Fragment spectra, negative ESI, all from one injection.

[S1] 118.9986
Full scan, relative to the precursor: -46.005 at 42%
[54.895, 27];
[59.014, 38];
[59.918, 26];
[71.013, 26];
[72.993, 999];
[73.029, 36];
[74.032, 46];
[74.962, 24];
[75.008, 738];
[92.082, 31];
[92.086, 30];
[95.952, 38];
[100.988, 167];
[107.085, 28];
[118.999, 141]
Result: Composition C3H3O5-; not identified further. Elutes at 2.3 min. CE 40.
Fragment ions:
- 118.999 = C3H3O5- precursor
- 100.988 = C3HO4- (H2O lost)
- 75.008 = C2H3O3- (CO2 lost)
- 72.993 = C2HO3- (CH2O2 lost)

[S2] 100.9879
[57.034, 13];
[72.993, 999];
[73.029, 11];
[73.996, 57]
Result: C3HO4-; most likely C3H2O4 as [M-H]-. No structure assigned. Elutes at 2.5 min. CE 40.
Candidates, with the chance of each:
- 4-hydroxyoxetane-2,3-dione, O=C1OC(O)C1=O as [M-H]- 13%
- 2,3-Dioxopropanoic acid, O=CC(=O)C(=O)O as [M-H]- 9%
- 2,5,6-trioxatricyclo[2.1.1.01,4]hexan-3-ol, OC1OC23OC12O3 as [M-H]- 6%
- formyl 2-oxoacetate, O=COC(=O)C=O as [M-H]- 4%
- Tartronic acid, O=C(O)C(O)C(=O)O as [M-H-H2O]- 3%
- none of these 65%
Fragment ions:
- 72.993 = C2HO3- (CO lost)

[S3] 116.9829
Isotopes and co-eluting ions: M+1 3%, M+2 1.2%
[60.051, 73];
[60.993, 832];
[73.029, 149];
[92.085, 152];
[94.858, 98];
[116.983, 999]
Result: Composition C3HO5-; not identified further. Likely class: Carboxylic acids and derivatives. Possibly formed in the source. Elutes at 2.5 min. CE 40.
Fragment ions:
- 116.983 = C3HO5- precursor
- 60.993 = CHO3- (C2O2 lost)

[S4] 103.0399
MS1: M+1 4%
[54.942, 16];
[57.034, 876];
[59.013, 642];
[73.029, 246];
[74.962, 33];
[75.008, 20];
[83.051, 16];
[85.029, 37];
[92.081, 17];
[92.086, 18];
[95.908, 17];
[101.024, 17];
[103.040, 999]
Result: Composition C4H7O3-; not identified further. Elutes at 2.5 min. CE 40.
Fragment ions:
- 103.040 = C4H7O3- precursor
- 85.029 = C4H5O2- (H2O lost)
- 73.029 = C3H5O2- (CH2O lost)
- 59.013 = C2H3O2- (C2H4O lost)
- 57.034 = C3H5O- (CH2O2 lost)

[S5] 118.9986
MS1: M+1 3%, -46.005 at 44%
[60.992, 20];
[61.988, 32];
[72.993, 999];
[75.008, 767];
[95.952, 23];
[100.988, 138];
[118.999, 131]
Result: Composition C3H3O5-; not identified further. Elutes at 2.5 min. CE 40.
Fragment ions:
- 118.999 = C3H3O5- precursor
- 100.988 = C3HO4- (H2O lost)
- 75.008 = C2H3O3- (CO2 lost)
- 72.993 = C2HO3- (CH2O2 lost)

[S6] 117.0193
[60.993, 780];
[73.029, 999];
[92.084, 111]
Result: Composition C4H5O4-; not identified further. Elutes at 2.5 min. CE 40.
Fragment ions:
- 73.029 = C3H5O2- (CO2 lost)
- 60.993 = CHO3- (C3H4O lost)

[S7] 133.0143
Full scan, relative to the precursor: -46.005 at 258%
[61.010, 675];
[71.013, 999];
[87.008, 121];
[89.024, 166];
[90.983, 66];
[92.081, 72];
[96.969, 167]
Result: Composition C4H5O5-; not identified further. Elutes at 2.7 min. CE 40.
Fragment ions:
- 89.024 = C3H5O3- (CO2 lost)
- 87.008 = C3H3O3- (CH2O2 lost)
- 71.013 = C3H3O2- (CH2O3 lost)

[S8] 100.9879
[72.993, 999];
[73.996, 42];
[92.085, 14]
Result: C3HO4-; most likely C3H2O4 as [M-H]-. No structure assigned. Elutes at 2.7 min. CE 40.
Candidates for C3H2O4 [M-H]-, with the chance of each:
- 4-hydroxyoxetane-2,3-dione, O=C1OC(O)C1=O 18%
- 2,5,6-trioxatricyclo[2.1.1.01,4]hexan-3-ol, OC1OC23OC12O3 12%
- formyl 2-oxoacetate, O=COC(=O)C=O 5%
- none of these 65%
Fragment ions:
- 72.993 = C2HO3- (CO lost)

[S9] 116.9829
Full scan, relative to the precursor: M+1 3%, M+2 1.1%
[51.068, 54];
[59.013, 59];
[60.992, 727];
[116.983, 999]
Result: Composition C3HO5-; not identified further. Likely class: Carboxylic acids and derivatives. Possibly formed in the source. Elutes at 2.7 min. CE 40.
Fragment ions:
- 116.983 = C3HO5- precursor
- 60.992 = CHO3- (C2O2 lost)

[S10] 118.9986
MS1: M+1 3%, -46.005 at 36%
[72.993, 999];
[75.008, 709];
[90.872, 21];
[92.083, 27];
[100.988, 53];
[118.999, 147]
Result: Composition C3H3O5-; not identified further. Elutes at 2.7 min. CE 40.
Fragment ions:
- 118.999 = C3H3O5- precursor
- 100.988 = C3HO4- (H2O lost)
- 75.008 = C2H3O3- (CO2 lost)
- 72.993 = C2HO3- (CH2O2 lost)

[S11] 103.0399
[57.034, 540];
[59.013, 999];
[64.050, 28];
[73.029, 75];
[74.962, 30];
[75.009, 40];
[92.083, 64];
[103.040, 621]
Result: Composition C4H7O3-; not identified further. Likely class: Organooxygen compounds. Elutes at 2.7 min. CE 40.
Fragment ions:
- 103.040 = C4H7O3- precursor
- 73.029 = C3H5O2- (CH2O lost)
- 59.013 = C2H3O2- (C2H4O lost)
- 57.034 = C3H5O- (CH2O2 lost)

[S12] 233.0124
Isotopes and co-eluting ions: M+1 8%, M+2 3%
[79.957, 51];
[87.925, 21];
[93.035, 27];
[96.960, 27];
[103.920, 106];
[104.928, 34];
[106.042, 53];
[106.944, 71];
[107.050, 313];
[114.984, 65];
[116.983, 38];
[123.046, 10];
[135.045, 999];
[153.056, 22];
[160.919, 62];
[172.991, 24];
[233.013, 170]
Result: C8H9O6S-; most likely C8H10O6S as [M-H]-. No structure assigned. Likely class: Organic sulfuric acids and derivatives. Elutes at 2.7 min. CE 40.
Candidates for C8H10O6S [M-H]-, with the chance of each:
- O=S(=O)(O)Oc1ccc(C(O)CO)cc1 (in silico) 19%
- none of these 81%
Fragment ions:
- 233.013 = C8H9O6S- precursor
- 135.045 = C8H7O2- (H2O4S lost)
- 107.050 = C7H7O-

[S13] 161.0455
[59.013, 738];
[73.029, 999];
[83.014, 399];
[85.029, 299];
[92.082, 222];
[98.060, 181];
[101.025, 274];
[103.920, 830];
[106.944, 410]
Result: Composition C6H9O5-; not identified further. Elutes at 2.8 min. CE 40.
Fragment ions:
- 101.025 = C4H5O3- (C2H4O2 lost)
- 85.029 = C4H5O2- (C2H4O3 lost)
- 83.014 = C4H3O2- (C2H6O3 lost)
- 73.029 = C3H5O2- (C3H4O3 lost)
- 59.013 = C2H3O2-

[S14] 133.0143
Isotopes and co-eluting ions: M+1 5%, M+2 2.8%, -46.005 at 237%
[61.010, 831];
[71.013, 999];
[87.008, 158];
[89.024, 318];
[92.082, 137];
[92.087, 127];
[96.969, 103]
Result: Composition C4H5O5-; not identified further. Elutes at 2.8 min. CE 40.
Fragment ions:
- 89.024 = C3H5O3- (CO2 lost)
- 87.008 = C3H3O3- (CH2O2 lost)
- 71.013 = C3H3O2- (CH2O3 lost)

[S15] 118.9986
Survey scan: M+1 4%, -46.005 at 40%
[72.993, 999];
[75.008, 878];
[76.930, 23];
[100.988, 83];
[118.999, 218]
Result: Composition C3H3O5-; not identified further. Elutes at 2.9 min. CE 40.
Fragment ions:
- 118.999 = C3H3O5- precursor
- 100.988 = C3HO4- (H2O lost)
- 75.008 = C2H3O3- (CO2 lost)
- 72.993 = C2HO3- (CH2O2 lost)

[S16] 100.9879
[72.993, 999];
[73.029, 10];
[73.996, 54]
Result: C3HO4-; most likely C3H2O4 as [M-H]-. No structure assigned. Elutes at 2.9 min. CE 40.
Candidates, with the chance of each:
- 4-hydroxyoxetane-2,3-dione, O=C1OC(O)C1=O as [M-H]- 13%
- 2,3-Dioxopropanoic acid, O=CC(=O)C(=O)O as [M-H]- 9%
- 2,5,6-trioxatricyclo[2.1.1.01,4]hexan-3-ol, OC1OC23OC12O3 as [M-H]- 6%
- formyl 2-oxoacetate, O=COC(=O)C=O as [M-H]- 4%
- Tartronic acid, O=C(O)C(O)C(=O)O as [M-H-H2O]- 3%
- none of these 65%
Fragment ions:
- 72.993 = C2HO3- (CO lost)

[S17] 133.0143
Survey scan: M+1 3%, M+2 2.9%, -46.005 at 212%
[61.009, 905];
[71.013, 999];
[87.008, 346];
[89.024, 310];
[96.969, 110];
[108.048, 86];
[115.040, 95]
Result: Composition C4H5O5-; not identified further. Elutes at 3.0 min. CE 40.
Fragment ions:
- 89.024 = C3H5O3- (CO2 lost)
- 87.008 = C3H3O3- (CH2O2 lost)
- 71.013 = C3H3O2- (CH2O3 lost)

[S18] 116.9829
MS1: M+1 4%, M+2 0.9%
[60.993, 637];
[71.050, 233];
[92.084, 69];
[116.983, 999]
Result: Composition C3HO5-; not identified further. Elutes at 3.0 min. CE 40.
Fragment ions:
- 116.983 = C3HO5- precursor
- 60.993 = CHO3- (C2O2 lost)

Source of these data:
Organism or sample type: Canis lupus familiaris
Instrument: Thermo Q Exactive Orbitrap
Sample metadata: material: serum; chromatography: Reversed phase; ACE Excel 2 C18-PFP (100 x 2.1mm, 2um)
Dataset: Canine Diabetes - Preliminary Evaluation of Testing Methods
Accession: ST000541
